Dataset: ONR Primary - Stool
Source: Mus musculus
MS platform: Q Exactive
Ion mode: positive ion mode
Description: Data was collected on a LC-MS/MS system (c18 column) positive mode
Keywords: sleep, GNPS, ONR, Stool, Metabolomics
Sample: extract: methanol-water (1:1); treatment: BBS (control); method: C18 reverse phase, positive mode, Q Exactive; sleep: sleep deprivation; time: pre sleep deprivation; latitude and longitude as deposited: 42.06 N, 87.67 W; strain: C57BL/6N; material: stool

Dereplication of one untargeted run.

MsmsSpectrum(Title="F1", SelectedIonMz=259.0963, RetentionTimeS=214, ChargeState="1+", peaks=[(107.049, 13, "C7H7O+"), (139.039, 100, "C7H7O3+"), (153.055, 8, "C8H9O3+"), (259.097, 12, "precursor")])
Result: The ion is C15H15O4+.

MsmsSpectrum(Title="F2", SelectedIonMz=311.2212, RetentionTimeS=214, ChargeState="1+", peaks=[(55.018, 31, "C3H3O+"), (55.055, 32, "C4H7+"), (67.055, 39, "C5H7+"), (81.070, 62, "C6H9+"), (83.086, 34, "C6H11+"), (93.070, 43, "C7H9+"), (95.086, 52, "C7H11+"), (99.081, 78, "C6H11O+"), (107.086, 36, "C8H11+"), (109.101, 46, "C8H13+"), (111.081, 89, "C7H11O+"), (119.085, 32, "C9H11+"), (121.101, 37, "C9H13+"), (125.096, 45, "C8H13O+"), (139.112, 56, "C9H15O+"), (151.112, 37, "C10H15O+"), (275.200, 77, "C18H27O2+ (loss of 2 H2O)"), (293.211, 100, "C18H29O3+ (loss of H2O)")])
Result: The ion is C18H31O4+.

MsmsSpectrum(Title="F3", SelectedIonMz=390.2855, RetentionTimeS=215, ChargeState="1+", peaks=[(70.066, 6, "C4H8N+"), (84.081, 5, "C5H10N+"), (88.076, 28, "C4H10NO+"), (95.086, 4, "C7H11+"), (99.045, 4), (109.065, 4), (127.023, 3), (156.139, 47, "C9H18NO+"), (174.149, 100, "C9H20NO2+"), (184.791, 4), (260.188, 5), (262.218, 4), (293.211, 4), (298.852, 4), (355.118, 4), (372.274, 7, "C20H38NO5+ (loss of H2O)"), (390.286, 22, "precursor")])
Result: Best formula C20H39NO6 as [M+H]+; not identified further.

MsmsSpectrum(Title="F4", SelectedIonMz=229.1223, RetentionTimeS=215, ChargeState="1+", peaks=[(67.055, 2, "C5H7+"), (70.065, 8), (84.081, 3), (86.097, 6), (105.034, 10, "C7H5O+"), (115.075, 3, "C6H11O2+"), (116.071, 8), (119.086, 3, "C9H11+"), (131.086, 3, "C10H11+ (loss of C5H6O2)"), (145.101, 3, "C11H13+ (loss of C4H4O2)"), (147.117, 2, "C11H15+ (loss of C4H2O2)"), (159.117, 2, "C12H15+ (loss of C3H2O2)"), (169.065, 3, "C12H9O+ (loss of C3H8O)"), (169.102, 6, "C13H13+ (loss of C2H4O2)"), (186.044, 9), (201.128, 2, "C14H17O+ (loss of CO)"), (211.112, 51, "C15H15O+ (loss of H2O)"), (229.123, 100, "precursor")])
Result: Level 4: C15H17O2+.

MsmsSpectrum(Title="F5", SelectedIonMz=319.1651, RetentionTimeS=218, ChargeState="1+", peaks=[(95.049, 5, "C6H7O+"), (95.086, 5, "C7H11+"), (121.101, 3), (124.076, 6, "C7H10NO+"), (148.076, 91, "C9H10NO+"), (149.080, 7), (166.086, 100, "C9H12NO2+"), (167.089, 5), (194.081, 60, "C10H12NO3+"), (209.132, 13, "C16H17+"), (273.159, 22, "C16H21N2O2+ (loss of CH2O2)"), (301.154, 13, "C17H21N2O3+ (loss of H2O)")])
Result: Ion C17H23N2O4+, likely [M+H]+ of C17H22N2O4; structure open.
